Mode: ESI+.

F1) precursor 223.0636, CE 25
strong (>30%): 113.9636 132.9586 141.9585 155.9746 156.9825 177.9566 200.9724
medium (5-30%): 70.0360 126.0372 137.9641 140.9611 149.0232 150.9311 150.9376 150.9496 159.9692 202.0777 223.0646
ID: Not annotated. tR 15.7 min.

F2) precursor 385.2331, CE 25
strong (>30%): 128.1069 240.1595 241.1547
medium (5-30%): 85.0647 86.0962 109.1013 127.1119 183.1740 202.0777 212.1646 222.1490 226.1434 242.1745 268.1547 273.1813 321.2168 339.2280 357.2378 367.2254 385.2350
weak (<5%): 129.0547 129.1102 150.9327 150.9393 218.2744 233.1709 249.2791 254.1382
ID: Ion C19H33N2O6+, likely [M+H]+ of C19H32N2O6; structure open. (p = 0.82). tR 15.7 min.
Peak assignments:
385.2350: C19H33N2O6+ (precursor)
357.2378: C18H33N2O5+ (CO lost)
339.2280: C18H31N2O4+ (CH2O2 lost)
321.2168: C18H29N2O3+ (CH2O2 + H2O lost)
273.1813: C13H25N2O4+
268.1547: C14H22NO4+
242.1745: C13H24NO3+
241.1547: C12H21N2O3+
240.1595: C13H22NO3+
226.1434: C12H20NO3+
222.1490: C13H20NO2+
212.1646: C12H22NO2+
183.1740: C12H23O+
128.1069: C7H14NO+
127.1119: C8H15O+
109.1013: C8H13+
86.0962: C5H12N+
85.0647: C5H9O+

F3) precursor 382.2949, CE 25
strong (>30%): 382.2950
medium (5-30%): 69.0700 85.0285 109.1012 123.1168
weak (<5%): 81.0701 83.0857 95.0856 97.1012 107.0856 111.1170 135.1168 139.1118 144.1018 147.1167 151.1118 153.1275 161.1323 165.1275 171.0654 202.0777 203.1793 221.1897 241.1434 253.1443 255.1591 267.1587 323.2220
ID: CAR 15:2, C22H39NO4, [M+H]+; acylcarnitine by its class-specific fragments. tR 15.8 min.
Peak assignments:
382.2950: C22H40NO4+ (precursor)
267.1587: C15H23O4+
255.1591: C14H23O4+
241.1434: C13H21O4+
221.1897: C15H25O+
203.1793: C15H23+
171.0654: C8H11O4+
165.1275: C11H17O+
153.1275: C10H17O+
147.1167: C11H15+
144.1018: C7H14NO2+
139.1118: C9H15O+
123.1168: C9H15+
111.1170: C8H15+
109.1012: C8H13+
97.1012: C7H13+
95.0856: C7H11+
85.0285: C4H5O2+
83.0857: C6H11+
81.0701: C6H9+
69.0700: C5H9+

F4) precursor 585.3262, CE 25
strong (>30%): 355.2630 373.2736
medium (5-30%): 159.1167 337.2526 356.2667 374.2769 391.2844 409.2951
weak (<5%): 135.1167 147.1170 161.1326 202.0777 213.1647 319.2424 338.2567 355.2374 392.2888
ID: Formula C30H48O11, ion [M+H]+. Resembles Cholic acid glucuronide (CC(CCC(=O)O)C1CCC2C3C(O)CC4CC(OC5OC(C(=O)O)C(O)C(O)C5O)CCC4(C)C3CC(O)C12C) but not peak for peak; possibly an isomer. tR 15.9 min.
Peak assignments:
373.2736: C24H37O3+
355.2630: C24H35O2+
319.2424: C24H31+
213.1647: C16H21+
161.1326: C12H17+
159.1167: C12H15+
147.1170: C11H15+

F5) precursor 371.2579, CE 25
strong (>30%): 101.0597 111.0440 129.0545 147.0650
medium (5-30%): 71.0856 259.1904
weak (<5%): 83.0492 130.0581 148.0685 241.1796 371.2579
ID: Ion formula C24H35O3+; adduct and structure open. This ion alone may not settle the call. (p = 0.97). tR 15.9 min.
Peak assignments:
371.2579: C24H35O3+ (precursor)
129.0545: C6H9O3+
111.0440: C6H7O2+
101.0597: C5H9O2+
71.0856: C5H11+

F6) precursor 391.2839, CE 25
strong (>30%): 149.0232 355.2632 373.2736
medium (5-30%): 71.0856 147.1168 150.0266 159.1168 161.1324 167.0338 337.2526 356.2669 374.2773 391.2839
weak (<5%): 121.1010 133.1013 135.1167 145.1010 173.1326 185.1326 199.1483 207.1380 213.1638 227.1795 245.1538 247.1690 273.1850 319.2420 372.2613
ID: Ion formula C24H39O4+; adduct and structure open. Likely class: Steroids and steroid derivatives. (p = 1.00). tR 16.0 min.
Peak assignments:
391.2839: C24H39O4+ (precursor)
373.2736: C24H37O3+ (H2O lost)
355.2632: C24H35O2+ (2 H2O lost)
337.2526: C24H33O+ (3 H2O lost)
213.1638: C16H21+
167.0338: C8H7O4+
161.1324: C12H17+
159.1168: C12H15+
149.0232: C8H5O3+
147.1168: C11H15+
145.1010: C11H13+
133.1013: C10H13+
71.0856: C5H11+

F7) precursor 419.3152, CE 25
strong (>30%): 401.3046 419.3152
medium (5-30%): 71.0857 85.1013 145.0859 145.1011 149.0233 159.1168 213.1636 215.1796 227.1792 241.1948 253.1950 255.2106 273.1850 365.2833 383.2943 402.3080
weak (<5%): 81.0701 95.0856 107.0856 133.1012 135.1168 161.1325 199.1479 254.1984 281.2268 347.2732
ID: Level 3: related to the [M+H-2H2O]+ ion of Varanic acid, CC(CCC(O)C(C)C(=O)O)C1CCC2C3C(O)CC4CC(O)CCC4(C)C3CC(O)C12C, with -C (-12.0000 Da). That gives C26H43O4+. Treat the relationship as a lead only. tR 16.0 min.
Peak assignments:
419.3152: C26H43O4+ (precursor)
401.3046: C26H41O3+ (H2O lost)
383.2943: C26H39O2+ (2 H2O lost)
273.1850: C18H25O2+
255.2106: C19H27+
241.1948: C18H25+
227.1792: C17H23+
215.1796: C16H23+
213.1636: C16H21+
199.1479: C15H19+
161.1325: C12H17+
159.1168: C12H15+
145.1011: C11H13+
145.0859: C7H13O3+
135.1168: C10H15+
133.1012: C10H13+
107.0856: C8H11+
95.0856: C7H11+

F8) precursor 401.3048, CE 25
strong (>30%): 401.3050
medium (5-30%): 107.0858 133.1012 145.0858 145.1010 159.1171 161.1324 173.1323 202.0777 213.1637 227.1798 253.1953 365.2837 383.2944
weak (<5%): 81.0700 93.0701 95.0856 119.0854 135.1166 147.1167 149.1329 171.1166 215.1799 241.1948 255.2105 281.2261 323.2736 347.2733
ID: Ion formula C26H41O3+; adduct and structure open. Likely class: Steroids and steroid derivatives. (p = 1.00) Co-elutes with F7, which gives this ion as a fragment: possibly formed in the source. tR 16.0 min.
Peak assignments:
401.3050: C26H41O3+ (precursor)
383.2944: C26H39O2+ (H2O lost)
365.2837: C26H37O+ (2 H2O lost)
347.2733: C26H35+ (3 H2O lost)
323.2736: C24H35+ (C2H6O3 lost)
281.2261: C21H29+
255.2105: C19H27+
253.1953: C19H25+
241.1948: C18H25+
227.1798: C17H23+
215.1799: C16H23+
213.1637: C16H21+
173.1323: C13H17+
171.1166: C13H15+
161.1324: C12H17+
159.1171: C12H15+
149.1329: C11H17+
147.1167: C11H15+
145.1010: C11H13+
145.0858: C7H13O3+
135.1166: C10H15+
133.1012: C10H13+
119.0854: C9H11+
107.0858: C8H11+
95.0856: C7H11+
93.0701: C7H9+
81.0700: C6H9+

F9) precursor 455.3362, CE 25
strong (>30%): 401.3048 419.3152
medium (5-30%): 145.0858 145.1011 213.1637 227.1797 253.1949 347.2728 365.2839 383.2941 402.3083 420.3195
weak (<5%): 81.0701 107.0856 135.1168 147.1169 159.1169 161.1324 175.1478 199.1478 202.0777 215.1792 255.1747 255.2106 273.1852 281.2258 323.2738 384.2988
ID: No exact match. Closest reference: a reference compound, CC(CCCC(CO)C(=O)O)C1CCC2C3C(O)CC4CC(O)CCC4(C)C3CC(O)C12C ([M+H]+ 467.3367), shifted by -12.0000 (-C). Ion C26H47O6+, neutral C26H46O6. The scaffold is a hypothesis. tR 16.0 min.
Peak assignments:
419.3152: C26H43O4+ (2 H2O lost)
401.3048: C26H41O3+ (3 H2O lost)
383.2941: C26H39O2+ (H8O4 lost)
365.2839: C26H37O+ (H10O5 lost)
227.1797: C17H23+
215.1792: C16H23+
213.1637: C16H21+
199.1478: C15H19+
175.1478: C13H19+
161.1324: C12H17+
159.1169: C12H15+
147.1169: C11H15+
145.1011: C11H13+
135.1168: C10H15+
107.0856: C8H11+

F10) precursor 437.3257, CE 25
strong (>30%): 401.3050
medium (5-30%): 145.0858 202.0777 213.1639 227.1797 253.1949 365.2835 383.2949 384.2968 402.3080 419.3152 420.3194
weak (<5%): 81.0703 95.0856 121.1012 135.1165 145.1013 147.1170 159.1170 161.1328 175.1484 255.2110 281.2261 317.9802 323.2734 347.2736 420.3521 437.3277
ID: Ion formula C26H45O5+; adduct and structure open. Likely class: Steroids and steroid derivatives. (p = 0.99). tR 16.0 min.
Peak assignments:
437.3277: C26H45O5+ (precursor)
419.3152: C26H43O4+ (H2O lost)
401.3050: C26H41O3+ (2 H2O lost)
383.2949: C26H39O2+ (3 H2O lost)
365.2835: C26H37O+ (H8O4 lost)
347.2736: C26H35+ (H10O5 lost)
227.1797: C17H23+
213.1639: C16H21+
159.1170: C12H15+
145.0858: C7H13O3+

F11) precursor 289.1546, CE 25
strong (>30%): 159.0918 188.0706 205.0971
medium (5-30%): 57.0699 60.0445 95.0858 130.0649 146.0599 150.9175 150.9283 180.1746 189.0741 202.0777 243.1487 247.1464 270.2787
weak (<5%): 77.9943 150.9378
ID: Level 3: C16H20N2O3 | [M+H]+ | Trp-C5:0 or isomer | CCCCC(=O)NC(Cc1c[nH]c2ccccc12)C(=O)O. tR 16.0 min.
Peak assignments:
243.1487: C15H19N2O+ (CH2O2 lost)
205.0971: C11H13N2O2+ (C5H8O lost)
188.0706: C11H10NO2+
159.0918: C10H11N2+
146.0599: C9H8NO+
130.0649: C9H8N+
57.0699: C4H9+

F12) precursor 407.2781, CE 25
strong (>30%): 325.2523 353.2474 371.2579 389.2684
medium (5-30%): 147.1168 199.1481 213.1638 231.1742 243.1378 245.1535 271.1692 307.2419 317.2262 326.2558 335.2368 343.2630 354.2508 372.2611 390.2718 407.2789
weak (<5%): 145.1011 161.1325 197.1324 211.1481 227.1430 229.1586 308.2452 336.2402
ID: Level 3: C24H38O5 | [M+H]+ | 3-alpha-7-beta-12-keto or isomer | CC(CCC(=O)O)C1CCC2C3C(O)CC4CC(O)CCC4(C)C3CC(=O)C12C. Belongs to Lipids and lipid-like molecules > Steroids and steroid derivatives. tR 16.0 min.
Peak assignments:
407.2789: C24H39O5+ (precursor)
389.2684: C24H37O4+ (H2O lost)
371.2579: C24H35O3+ (2 H2O lost)
353.2474: C24H33O2+ (3 H2O lost)
343.2630: C23H35O2+ (CH2O2 + H2O lost)
335.2368: C24H31O+ (H8O4 lost)
325.2523: C23H33O+ (CH6O4 lost)
317.2262: C24H29+ (H10O5 lost)
307.2419: C23H31+
245.1535: C16H21O2+
231.1742: C16H23O+
229.1586: C16H21O+
213.1638: C16H21+
211.1481: C16H19+
199.1481: C15H19+
197.1324: C15H17+
161.1325: C12H17+
147.1168: C11H15+
145.1011: C11H13+

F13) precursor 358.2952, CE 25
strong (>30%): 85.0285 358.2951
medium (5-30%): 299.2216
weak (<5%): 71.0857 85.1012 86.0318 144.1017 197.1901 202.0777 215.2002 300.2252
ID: acylcarnitine; CAR 13:0; C20H39NO4; [M+H]+. The spectrum gives chain length, not branching or attachment site. tR 16.0 min.
Peak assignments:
358.2951: C20H40NO4+ (precursor)
299.2216: C17H31O4+ (C3H9N lost)
197.1901: C13H25O+
85.0285: C4H5O2+

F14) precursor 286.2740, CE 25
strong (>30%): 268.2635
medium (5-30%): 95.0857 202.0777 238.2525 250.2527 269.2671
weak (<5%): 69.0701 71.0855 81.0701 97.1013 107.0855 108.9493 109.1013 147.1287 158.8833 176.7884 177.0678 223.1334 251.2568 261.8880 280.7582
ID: Ion C17H36NO2+, likely [M+H]+ of C17H35NO2; structure open. Likely class: Organooxygen compounds. (p = 0.96). tR 16.1 min.
Peak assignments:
268.2635: C17H34NO+ (H2O lost)
250.2527: C17H32N+ (2 H2O lost)
238.2525: C16H32N+ (CH4O2 lost)
95.0857: C7H11+

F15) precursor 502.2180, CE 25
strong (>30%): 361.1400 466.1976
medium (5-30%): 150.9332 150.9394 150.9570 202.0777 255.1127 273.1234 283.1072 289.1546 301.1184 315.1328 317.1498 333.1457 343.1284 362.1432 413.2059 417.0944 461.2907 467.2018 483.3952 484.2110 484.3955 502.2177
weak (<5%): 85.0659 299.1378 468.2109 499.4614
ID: Unassigned. tR 16.1 min.

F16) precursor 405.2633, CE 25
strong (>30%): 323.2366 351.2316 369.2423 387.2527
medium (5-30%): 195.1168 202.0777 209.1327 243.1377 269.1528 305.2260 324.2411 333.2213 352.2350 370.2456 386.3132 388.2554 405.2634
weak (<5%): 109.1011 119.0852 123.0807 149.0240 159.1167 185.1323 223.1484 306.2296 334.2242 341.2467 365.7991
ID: 3a-7,12-diketo-cholanic-acid, C24H36O5, [M+H]+, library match (level 2). SMILES C1(O)CCC2(C)C(CC(=O)C3C2CC(=O)C2(C)C(C(C)CCC(=O)O)CCC32)C1. tR 16.2 min.
Peak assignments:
405.2634: C24H37O5+ (precursor)
387.2527: C24H35O4+ (H2O lost)
369.2423: C24H33O3+ (2 H2O lost)
351.2316: C24H31O2+ (3 H2O lost)
341.2467: C23H33O2+ (CH2O2 + H2O lost)
333.2213: C24H29O+ (H8O4 lost)
323.2366: C23H31O+ (CH6O4 lost)
305.2260: C23H29+
243.1377: C16H19O2+
195.1168: C15H15+
185.1323: C14H17+
123.0807: C8H11O+

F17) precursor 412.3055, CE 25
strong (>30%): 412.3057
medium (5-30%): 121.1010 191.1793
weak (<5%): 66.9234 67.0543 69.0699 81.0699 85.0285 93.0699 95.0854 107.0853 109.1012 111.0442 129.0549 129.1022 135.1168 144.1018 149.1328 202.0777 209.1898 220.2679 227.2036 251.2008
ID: Level 3: CAR 16:2;O | C23H41NO5 | [M+H]+. tR 16.2 min.
Peak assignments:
412.3057: C23H42NO5+ (precursor)
251.2008: C16H27O2+
209.1898: C14H25O+
191.1793: C14H23+
149.1328: C11H17+
144.1018: C7H14NO2+
135.1168: C10H15+
129.0549: C6H9O3+
121.1010: C9H13+
111.0442: C6H7O2+
109.1012: C8H13+
107.0853: C8H11+
95.0854: C7H11+
93.0699: C7H9+
85.0285: C4H5O2+
81.0699: C6H9+
69.0699: C5H9+
67.0543: C5H7+

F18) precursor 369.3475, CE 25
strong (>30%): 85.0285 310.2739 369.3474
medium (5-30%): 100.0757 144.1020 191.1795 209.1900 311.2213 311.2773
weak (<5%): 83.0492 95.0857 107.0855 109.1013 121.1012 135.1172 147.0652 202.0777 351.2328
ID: Ion formula C22H45N2O2+; adduct and structure open. (p = 0.93). tR 16.2 min.
Peak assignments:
369.3474: C22H45N2O2+ (precursor)
310.2739: C19H36NO2+ (C3H9N lost)
209.1900: C14H25O+
191.1795: C14H23+
144.1020: C7H14NO2+
121.1012: C9H13+
100.0757: C5H10NO+
85.0285: C4H5O2+

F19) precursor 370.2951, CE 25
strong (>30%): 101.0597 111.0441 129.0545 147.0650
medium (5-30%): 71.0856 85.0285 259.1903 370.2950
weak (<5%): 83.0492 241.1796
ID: Ion formula C21H40NO4+; adduct and structure open. Likely class: Fatty Acyls. (p = 0.94). tR 16.2 min.
Peak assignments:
370.2950: C21H40NO4+ (precursor)
259.1903: C14H27O4+
147.0650: C6H11O4+
129.0545: C6H9O3+
111.0441: C6H7O2+
101.0597: C5H9O2+
85.0285: C4H5O2+
71.0856: C5H11+

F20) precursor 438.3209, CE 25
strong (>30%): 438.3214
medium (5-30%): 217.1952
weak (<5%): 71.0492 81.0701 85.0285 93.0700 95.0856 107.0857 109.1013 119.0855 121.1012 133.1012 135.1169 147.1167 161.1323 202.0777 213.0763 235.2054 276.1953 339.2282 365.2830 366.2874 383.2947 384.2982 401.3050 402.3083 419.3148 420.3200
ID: Lipid: CAR 18:3;O (C25H43NO5, [M+H]+). tR 16.4 min.
Peak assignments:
438.3214: C25H44NO5+ (precursor)
276.1953: C17H26NO2+
235.2054: C16H27O+
217.1952: C16H25+
213.0763: C10H13O5+
161.1323: C12H17+
147.1167: C11H15+
135.1169: C10H15+
133.1012: C10H13+
121.1012: C9H13+
119.0855: C9H11+
109.1013: C8H13+
107.0857: C8H11+
95.0856: C7H11+
93.0700: C7H9+
85.0285: C4H5O2+
81.0701: C6H9+
71.0492: C4H7O+

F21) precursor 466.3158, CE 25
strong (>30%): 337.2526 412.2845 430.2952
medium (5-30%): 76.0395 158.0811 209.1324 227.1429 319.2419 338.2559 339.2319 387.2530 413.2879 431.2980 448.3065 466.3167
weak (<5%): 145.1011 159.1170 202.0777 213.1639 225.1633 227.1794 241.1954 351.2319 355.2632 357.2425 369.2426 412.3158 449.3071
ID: Level 3: C26H43NO6 | [M+H]+ | glycocholic acid or isomer | CC(CCC(=O)NCC(=O)O)C1CCC2C3C(O)CC4CC(O)CCC4(C)C3CC(O)C12C. tR 16.4 min.
Peak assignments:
466.3167: C26H44NO6+ (precursor)
448.3065: C26H42NO5+ (H2O lost)
430.2952: C26H40NO4+ (2 H2O lost)
412.2845: C26H38NO3+ (3 H2O lost)
337.2526: C24H33O+
319.2419: C24H31+
241.1954: C18H25+
227.1794: C17H23+
227.1429: C16H19O+
225.1633: C17H21+
213.1639: C16H21+
209.1324: C16H17+
159.1170: C12H15+
158.0811: C7H12NO3+
76.0395: C2H6NO2+

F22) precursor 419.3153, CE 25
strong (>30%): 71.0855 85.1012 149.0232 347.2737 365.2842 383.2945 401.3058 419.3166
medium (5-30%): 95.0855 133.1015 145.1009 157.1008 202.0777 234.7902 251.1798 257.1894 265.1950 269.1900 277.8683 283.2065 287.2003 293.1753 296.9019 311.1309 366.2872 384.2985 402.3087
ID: Ion formula C26H43O4+; adduct and structure open. (p = 0.96). tR 16.4 min.
Peak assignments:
419.3166: C26H43O4+ (precursor)
401.3058: C26H41O3+ (H2O lost)
383.2945: C26H39O2+ (2 H2O lost)
365.2842: C26H37O+ (3 H2O lost)
347.2737: C26H35+ (H8O4 lost)
293.1753: C17H25O4+
287.2003: C19H27O2+
257.1894: C18H25O+
157.1008: C12H13+
149.0232: C8H5O3+
145.1009: C11H13+
133.1015: C10H13+
95.0855: C7H11+
85.1012: C6H13+
71.0855: C5H11+

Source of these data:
Organism or sample type: Homo sapiens
Instrument: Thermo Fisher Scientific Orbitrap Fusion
Extract: methanol
Material: infant stool
Clinical group: maternal vitamin D deficient (25-D <20 ng/mL)
This injection: chromatography: Reversed phase; Phenomenex Luna C18 (100 mm x 1 mm, 3-micron, 100 angstrom Pore); sample source: Infant Stool MS Ionization; vitamin d status: Low
Title: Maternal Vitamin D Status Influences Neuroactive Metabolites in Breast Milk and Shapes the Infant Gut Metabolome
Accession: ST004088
